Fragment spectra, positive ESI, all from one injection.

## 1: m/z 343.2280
93.0700 = 78 C7H9+ / 95.0856 = 86 C7H11+ / 97.0648 = 76 C6H9O+ / 107.0855 = 94 C8H11+ / 119.0857 = 79 C9H11+ / 121.0648 = 1000 C8H9O+ / 121.1010 = 66 / 123.0804 = 69 / 135.0804 = 188 / 147.0805 = 132 C10H11O+ / 149.0961 = 64 C10H13O+ / 161.0962 = 137 C11H13O+ / 163.1118 = 73 C11H15O+ / 297.0398 = 97 / 299.0551 = 126 / 307.1903 = 63 / 325.2177 = 100 / 343.2304 = 107 precursor
What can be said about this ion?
Ion formula C22H31O3+; adduct and structure open. It comes off at 3.5 min.

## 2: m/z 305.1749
81.0701 = 517 C6H9+ / 93.0700 = 301 C7H9+ / 95.0856 = 631 C7H11+ / 107.0856 = 512 C8H11+ / 109.0647 = 261 C7H9O+ / 109.1013 = 519 C8H13+ / 119.0856 = 291 C9H11+ / 121.0648 = 334 C8H9O+ / 121.1012 = 588 / 123.1168 = 281 / 133.1012 = 332 / 135.0804 = 374 / 135.1168 = 349 / 149.0962 = 328 C10H13O+ / 149.1327 = 299 C11H17+ / 161.0962 = 275 C11H13O+ / 287.1641 = 453 C18H23O3+ loss of H2O / 305.1755 = 1000 precursor
Best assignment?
Ion formula C18H25O4+; adduct and structure open. It comes off at 3.5 min.

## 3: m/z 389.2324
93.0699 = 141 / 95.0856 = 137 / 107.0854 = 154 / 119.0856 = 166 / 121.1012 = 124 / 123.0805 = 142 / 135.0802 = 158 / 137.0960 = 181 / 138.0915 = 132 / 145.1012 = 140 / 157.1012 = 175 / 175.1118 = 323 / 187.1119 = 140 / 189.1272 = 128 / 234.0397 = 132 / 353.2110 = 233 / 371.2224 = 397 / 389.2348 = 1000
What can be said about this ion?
Unknown. It comes off at 3.4 min.

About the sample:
Source given for the study: environmental samples
Acquired on: Q Exactive
Sample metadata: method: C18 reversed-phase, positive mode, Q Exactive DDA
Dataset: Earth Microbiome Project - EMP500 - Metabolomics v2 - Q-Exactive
